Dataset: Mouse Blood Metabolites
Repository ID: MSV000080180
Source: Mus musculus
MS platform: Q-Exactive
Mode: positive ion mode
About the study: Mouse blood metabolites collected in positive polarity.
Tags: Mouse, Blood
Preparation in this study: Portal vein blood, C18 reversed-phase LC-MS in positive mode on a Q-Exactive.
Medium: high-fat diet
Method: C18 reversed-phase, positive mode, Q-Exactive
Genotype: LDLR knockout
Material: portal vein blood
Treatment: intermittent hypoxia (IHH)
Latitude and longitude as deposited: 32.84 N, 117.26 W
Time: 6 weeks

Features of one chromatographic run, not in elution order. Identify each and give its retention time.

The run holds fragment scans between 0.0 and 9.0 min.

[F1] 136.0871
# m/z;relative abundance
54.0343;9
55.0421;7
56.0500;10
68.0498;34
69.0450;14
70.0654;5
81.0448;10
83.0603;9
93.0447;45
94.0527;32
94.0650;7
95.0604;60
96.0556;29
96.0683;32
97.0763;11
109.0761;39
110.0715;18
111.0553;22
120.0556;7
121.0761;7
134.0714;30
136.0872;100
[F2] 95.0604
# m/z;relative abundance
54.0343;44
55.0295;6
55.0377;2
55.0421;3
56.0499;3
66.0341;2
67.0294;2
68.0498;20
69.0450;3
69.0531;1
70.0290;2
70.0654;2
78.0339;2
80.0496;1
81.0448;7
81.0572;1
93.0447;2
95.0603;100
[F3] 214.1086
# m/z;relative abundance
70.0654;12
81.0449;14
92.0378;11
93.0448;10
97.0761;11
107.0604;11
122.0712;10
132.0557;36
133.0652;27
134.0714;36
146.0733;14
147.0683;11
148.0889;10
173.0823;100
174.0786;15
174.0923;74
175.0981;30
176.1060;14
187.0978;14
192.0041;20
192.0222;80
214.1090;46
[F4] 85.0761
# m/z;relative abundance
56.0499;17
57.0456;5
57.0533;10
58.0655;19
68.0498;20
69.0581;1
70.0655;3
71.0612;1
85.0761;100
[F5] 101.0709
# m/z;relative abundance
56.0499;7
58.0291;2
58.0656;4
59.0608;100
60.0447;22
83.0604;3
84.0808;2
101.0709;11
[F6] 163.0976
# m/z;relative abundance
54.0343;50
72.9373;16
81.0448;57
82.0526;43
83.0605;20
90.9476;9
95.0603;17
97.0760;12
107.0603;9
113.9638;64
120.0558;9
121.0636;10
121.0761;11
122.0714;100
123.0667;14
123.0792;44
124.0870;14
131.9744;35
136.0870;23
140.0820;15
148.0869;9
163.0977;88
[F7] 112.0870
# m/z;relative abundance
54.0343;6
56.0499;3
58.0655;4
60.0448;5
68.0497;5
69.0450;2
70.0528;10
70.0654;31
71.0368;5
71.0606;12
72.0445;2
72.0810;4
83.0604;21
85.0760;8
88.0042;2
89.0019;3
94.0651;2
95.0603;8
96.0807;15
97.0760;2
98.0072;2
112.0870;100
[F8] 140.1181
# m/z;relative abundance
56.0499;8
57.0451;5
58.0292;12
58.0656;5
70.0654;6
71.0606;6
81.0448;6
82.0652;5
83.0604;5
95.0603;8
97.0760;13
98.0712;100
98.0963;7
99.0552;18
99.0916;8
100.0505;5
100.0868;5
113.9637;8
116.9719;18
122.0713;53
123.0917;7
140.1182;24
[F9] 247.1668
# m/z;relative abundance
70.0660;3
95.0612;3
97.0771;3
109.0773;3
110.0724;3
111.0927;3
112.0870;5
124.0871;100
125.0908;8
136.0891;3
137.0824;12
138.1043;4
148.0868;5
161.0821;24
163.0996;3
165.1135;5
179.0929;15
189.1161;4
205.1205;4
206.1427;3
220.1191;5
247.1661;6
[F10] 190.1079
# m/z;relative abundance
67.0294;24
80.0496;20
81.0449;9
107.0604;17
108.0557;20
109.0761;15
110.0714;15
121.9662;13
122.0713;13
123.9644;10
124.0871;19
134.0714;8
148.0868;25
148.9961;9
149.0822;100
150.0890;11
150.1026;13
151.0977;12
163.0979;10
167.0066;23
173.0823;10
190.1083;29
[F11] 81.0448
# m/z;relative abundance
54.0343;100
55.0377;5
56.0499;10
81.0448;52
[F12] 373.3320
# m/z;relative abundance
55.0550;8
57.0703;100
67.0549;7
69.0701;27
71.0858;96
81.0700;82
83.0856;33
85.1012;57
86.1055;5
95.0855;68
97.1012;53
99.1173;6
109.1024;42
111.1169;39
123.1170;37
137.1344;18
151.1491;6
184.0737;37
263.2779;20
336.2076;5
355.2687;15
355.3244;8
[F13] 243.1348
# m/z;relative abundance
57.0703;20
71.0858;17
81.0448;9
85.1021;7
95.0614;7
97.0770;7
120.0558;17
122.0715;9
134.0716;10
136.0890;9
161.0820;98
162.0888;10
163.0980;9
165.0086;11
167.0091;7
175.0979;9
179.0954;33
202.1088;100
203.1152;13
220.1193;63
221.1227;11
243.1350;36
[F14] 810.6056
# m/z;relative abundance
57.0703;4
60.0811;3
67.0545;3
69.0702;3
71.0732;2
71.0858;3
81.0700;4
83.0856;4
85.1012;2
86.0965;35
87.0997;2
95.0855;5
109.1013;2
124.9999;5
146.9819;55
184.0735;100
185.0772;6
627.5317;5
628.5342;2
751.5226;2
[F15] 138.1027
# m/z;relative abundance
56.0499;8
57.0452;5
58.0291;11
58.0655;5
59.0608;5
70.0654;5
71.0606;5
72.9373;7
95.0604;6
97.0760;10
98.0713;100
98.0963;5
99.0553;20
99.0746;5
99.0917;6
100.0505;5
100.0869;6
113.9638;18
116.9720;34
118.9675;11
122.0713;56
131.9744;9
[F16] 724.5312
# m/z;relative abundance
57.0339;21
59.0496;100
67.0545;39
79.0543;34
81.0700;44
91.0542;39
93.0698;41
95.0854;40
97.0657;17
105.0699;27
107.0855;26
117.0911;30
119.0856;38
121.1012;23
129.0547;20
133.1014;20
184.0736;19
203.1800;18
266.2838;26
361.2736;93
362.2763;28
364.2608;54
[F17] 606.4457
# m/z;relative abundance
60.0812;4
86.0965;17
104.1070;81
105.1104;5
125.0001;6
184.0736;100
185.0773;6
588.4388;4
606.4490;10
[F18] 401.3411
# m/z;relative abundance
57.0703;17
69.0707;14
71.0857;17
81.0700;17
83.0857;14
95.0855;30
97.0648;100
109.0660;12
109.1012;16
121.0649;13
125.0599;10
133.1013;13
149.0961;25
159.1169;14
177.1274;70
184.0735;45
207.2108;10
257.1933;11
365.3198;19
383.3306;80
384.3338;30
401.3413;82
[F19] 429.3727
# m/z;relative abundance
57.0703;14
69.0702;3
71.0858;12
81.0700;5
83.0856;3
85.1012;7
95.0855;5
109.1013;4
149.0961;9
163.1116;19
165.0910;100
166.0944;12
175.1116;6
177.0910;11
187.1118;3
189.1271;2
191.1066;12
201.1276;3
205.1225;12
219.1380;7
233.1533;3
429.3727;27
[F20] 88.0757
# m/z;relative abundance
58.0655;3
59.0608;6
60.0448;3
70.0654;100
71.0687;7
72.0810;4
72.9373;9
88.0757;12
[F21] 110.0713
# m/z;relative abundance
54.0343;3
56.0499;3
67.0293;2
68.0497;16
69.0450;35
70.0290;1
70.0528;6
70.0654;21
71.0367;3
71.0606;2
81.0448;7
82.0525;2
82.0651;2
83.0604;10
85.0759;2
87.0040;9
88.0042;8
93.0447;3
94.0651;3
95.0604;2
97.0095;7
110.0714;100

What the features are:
F1 (136.0871): The ion is C7H10N3+. Estimated probability 0.94. RT 6.1 min.
Peak assignments: 136.0872 precursor; 120.0556 C6H6N3+; 110.0715 C5H8N3+; 109.0761 C6H9N2+; 97.0763 C5H9N2+; 96.0556 C4H6N3+; 95.0604 C5H7N2+; 94.0650 C6H8N+; 94.0527 C5H6N2+•; 93.0447 C5H5N2+; 83.0603 C4H7N2+; 81.0448 C4H5N2+; 70.0654 C4H8N+; 69.0450 C3H5N2+; 68.0498 C4H6N+; 56.0500 C3H6N+; 54.0343 C3H4N+
F2 (95.0604): The ion is C5H7N2+. Estimated probability 0.92. RT 6.5 min.
Peak assignments: 95.0603 precursor; 81.0448 C4H5N2+; 78.0339 C5H4N+; 69.0450 C3H5N2+; 68.0498 C4H6N+; 67.0294 C3H3N2+; 56.0499 C3H6N+; 55.0295 C2H3N2+; 54.0343 C3H4N+
F3 (214.1086): The ion is C11H12N5+. RT 7.0 min.
Peak assignments: 214.1090 precursor; 187.0978 C10H11N4+; 174.0786 C8H8N5+; 173.0823 C9H9N4+; 134.0714 C7H8N3+; 132.0557 C7H6N3+; 122.0712 C6H8N3+; 107.0604 C6H7N2+; 97.0761 C5H9N2+; 93.0448 C5H5N2+; 92.0378 C5H4N2+•; 81.0449 C4H5N2+; 70.0654 C4H8N+
F4 (85.0761): The ion is C4H9N2+. RT 6.2 min.
Peak assignments: 85.0761 precursor; 71.0612 C3H7N2+; 68.0498 C4H6N+; 58.0655 C3H8N+; 57.0456 C2H5N2+; 56.0499 C3H6N+
F5 (101.0709): C4H9N2O+; most likely C4H8N2O as [M+H]+. No structure assigned. RT 6.0 min.
Peak assignments: 101.0709 precursor; 60.0447 C2H6NO+; 59.0608 C2H7N2+; 56.0499 C3H6N+
F6 (163.0976): The ion is C8H11N4+. Estimated probability 1.00. RT 6.1 min.
Peak assignments: 163.0977 precursor; 136.0870 C7H10N3+; 124.0870 C6H10N3+; 123.0792 C6H9N3+•; 123.0667 C5H7N4+; 122.0714 C6H8N3+; 121.0761 C7H9N2+; 121.0636 C6H7N3+•; 120.0558 C6H6N3+; 107.0603 C6H7N2+; 97.0760 C5H9N2+; 95.0603 C5H7N2+; 83.0605 C4H7N2+; 81.0448 C4H5N2+; 54.0343 C3H4N+
F7 (112.0870): The ion is C5H10N3+. RT 7.1 min.
Peak assignments: 112.0870 precursor; 95.0603 C5H7N2+; 85.0760 C4H9N2+; 83.0604 C4H7N2+; 72.0810 C4H10N+; 71.0606 C3H7N2+; 70.0654 C4H8N+; 69.0450 C3H5N2+; 68.0497 C4H6N+; 58.0655 C3H8N+; 56.0499 C3H6N+; 54.0343 C3H4N+
F8 (140.1181): C7H14N3+; most likely C7H13N3 as [M+H]+. No structure assigned. RT 6.4 min.
Peak assignments: 140.1182 precursor; 123.0917 C7H11N2+; 100.0868 C4H10N3+; 99.0916 C5H11N2+; 98.0963 C6H12N+; 98.0712 C4H8N3+; 97.0760 C5H9N2+; 95.0603 C5H7N2+; 83.0604 C4H7N2+; 82.0652 C5H8N+; 81.0448 C4H5N2+; 71.0606 C3H7N2+; 70.0654 C4H8N+; 58.0656 C3H8N+; 57.0451 C2H5N2+; 56.0499 C3H6N+
F9 (247.1668): The ion is C12H19N6+. RT 6.4 min.
Peak assignments: 247.1661 precursor; 165.1135 C8H13N4+; 161.0821 C8H9N4+; 148.0868 C8H10N3+; 137.0824 C6H9N4+; 124.0871 C6H10N3+; 112.0870 C5H10N3+
F10 (190.1079): The ion is C9H12N5+. RT 6.5 min.
Peak assignments: 190.1083 precursor; 173.0823 C9H9N4+; 163.0979 C8H11N4+; 151.0977 C7H11N4+; 150.1026 C8H12N3+; 149.0822 C7H9N4+; 148.0868 C8H10N3+; 134.0714 C7H8N3+; 124.0871 C6H10N3+; 122.0713 C6H8N3+; 110.0714 C5H8N3+; 109.0761 C6H9N2+; 108.0557 C5H6N3+; 107.0604 C6H7N2+; 81.0449 C4H5N2+; 80.0496 C5H6N+; 67.0294 C3H3N2+
F11 (81.0448): C4H5N2+; most likely C4H4N2 as [M+H]+. No structure assigned. RT 6.5 min.
Peak assignments: 81.0448 precursor; 54.0343 C3H4N+
Ranked candidates for C4H4N2 [M+H]+: Pyrazine, c1cnccn1 (0.19); Pyrimidine, c1cncnc1 (0.19); Pyridazine, c1ccnnc1 (0.08); none of these (0.54)
F12 (373.3320): Ion C22H45O4+; neutral C22H44O4, RDBE 1; structure open. RT 5.7 min.
Peak assignments: 151.1491 C11H19+; 123.1170 C9H15+; 111.1169 C8H15+; 99.1173 C7H15+; 97.1012 C7H13+; 95.0855 C7H11+; 85.1012 C6H13+; 83.0856 C6H11+; 81.0700 C6H9+; 71.0858 C5H11+; 69.0701 C5H9+; 67.0549 C5H7+; 57.0703 C4H9+; 55.0550 C4H7+
F13 (243.1348): The ion is C12H15N6+. Another ion of the same compound would help confirm this. Estimated probability 0.97. RT 7.0 min.
Peak assignments: 243.1350 precursor; 202.1088 C10H12N5+; 175.0979 C9H11N4+; 163.0980 C8H11N4+; 161.0820 C8H9N4+; 134.0716 C7H8N3+; 122.0715 C6H8N3+; 120.0558 C6H6N3+; 97.0770 C5H9N2+; 95.0614 C5H7N2+; 81.0448 C4H5N2+; 71.0858 C5H11+; 57.0703 C4H9+
F14 (810.6056): C46H85NO8P+; most likely C46H84NO8P as [M+H]+. No structure assigned. Likely class: Glycerophospholipids. Estimated probability 0.90. RT 6.2 min.
Peak assignments: 627.5317 C41H71O4+; 184.0735 C5H15NO4P+; 124.9999 C2H6O4P+; 95.0855 C7H11+; 86.0965 C5H12N+; 57.0703 C4H9+
F15 (138.1027): The ion is C7H12N3+. Estimated probability 0.90. RT 6.2 min.
Peak assignments: 122.0713 C6H8N3+; 100.0869 C4H10N3+; 99.0917 C5H11N2+; 98.0963 C6H12N+; 98.0713 C4H8N3+; 97.0760 C5H9N2+; 95.0604 C5H7N2+; 71.0606 C3H7N2+; 70.0654 C4H8N+; 59.0608 C2H7N2+; 58.0655 C3H8N+; 57.0452 C2H5N2+; 56.0499 C3H6N+
F16 (724.5312): The ion is C41H75NO7P+. Likely class: Glycerophospholipids. RT 6.1 min.
Peak assignments: 364.2608 C18H39NO4P+; 361.2736 C23H37O3+; 266.2838 C18H36N+; 203.1800 C15H23+; 184.0736 C5H15NO4P+; 133.1014 C10H13+; 129.0547 C6H9O3+; 121.1012 C9H13+; 119.0856 C9H11+; 117.0911 C6H13O2+; 107.0855 C8H11+; 105.0699 C8H9+; 97.0657 C6H9O+; 95.0854 C7H11+; 93.0698 C7H9+; 91.0542 C7H7+; 81.0700 C6H9+; 79.0543 C6H7+; 67.0545 C5H7+; 59.0496 C3H7O+; 57.0339 C3H5O+
F17 (606.4457): Lipid: LPC 24:1 (C32H64NO7P, [M+H]+). Double-bond position and branching are not determined. RT 5.8 min.
Peak assignments: 606.4490 precursor; 184.0736 C5H15NO4P+; 125.0001 C2H6O4P+; 104.1070 C5H14NO+; 86.0965 C5H12N+; 60.0812 C3H10N+
F18 (401.3411): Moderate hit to 7-alpha-hydroxy-4-cholesten-3-one, CC(C)CCCC(C)C1CCC2C3C(O)CC4=CC(=O)CCC4(C)C3CCC12C; C27H44O2 as [M+H]+. The formula is firmer than the structure. Could also be 7alpha-Hydroxy-4-cholesten-3-one (CC(C)CCCC(C)C1CCC2C3C(O)C=C4CC(=O)CCC4(C)C3CCC12C). Belongs to Lipids and lipid-like molecules > Steroids and steroid derivatives. RT 6.0 min.
Peak assignments: 401.3413 precursor; 383.3306 C27H43O+; 365.3198 C27H41+; 207.2108 C15H27+; 177.1274 C12H17O+; 149.0961 C10H13O+; 125.0599 C7H9O2+; 121.0649 C8H9O+; 109.1012 C8H13+; 97.0648 C6H9O+; 95.0855 C7H11+; 83.0857 C6H11+; 81.0700 C6H9+; 71.0857 C5H11+
F19 (429.3727): The ion is C29H49O2+. Likely class: Prenol lipids. Estimated probability 0.99. RT 7.0 min.
Peak assignments: 429.3727 precursor; 219.1380 C14H19O2+; 205.1225 C13H17O2+; 191.1066 C12H15O2+; 177.0910 C11H13O2+; 175.1116 C12H15O+; 165.0910 C10H13O2+; 163.1116 C11H15O+; 149.0961 C10H13O+; 95.0855 C7H11+; 85.1012 C6H13+; 81.0700 C6H9+; 71.0858 C5H11+; 57.0703 C4H9+
Ranked candidates: Cc1c(C)c2c(c(C)c1O)C=CC(C)(CCCC(C)CCCC(C)CCCC(C)C)O2 as [M+H]+ (0.12); Tocopherylquinone, CC1=C(C)C(=O)C(CCC(C)(O)CCCC(C)CCCC(C)CCCC(C)C)=C(C)C1=O as [M+H-H2O]+ (0.09); Cc1c(C)c2c(c(C)c1O)CCC(C)(CCCC(C)CCCC(C)CCCC(C)(C)O)O2 as [M+H-H2O]+ (0.04); 13-hydroxy-alpha-tocopherol, Cc1c(C)c2c(c(C)c1O)CCC(C)(CCCC(C)CCCC(C)CCCC(C)CO)O2 as [M+H-H2O]+ (0.03); none of these (0.72)
F20 (88.0757): C4H10NO+; most likely C4H9NO as [M+H]+. No structure assigned. RT 6.4 min.
Peak assignments: 88.0757 precursor; 70.0654 C4H8N+
Ranked candidates for C4H9NO [M+H]+: 4-Aminobutanal, NCCCC=O (0.13); none of these (0.87)
F21 (110.0713): The ion is C5H8N3+. Estimated probability 1.00. RT 7.2 min.
Peak assignments: 110.0714 precursor; 93.0447 C5H5N2+; 83.0604 C4H7N2+; 81.0448 C4H5N2+; 71.0606 C3H7N2+; 70.0654 C4H8N+; 69.0450 C3H5N2+; 68.0497 C4H6N+; 67.0293 C3H3N2+; 56.0499 C3H6N+; 54.0343 C3H4N+
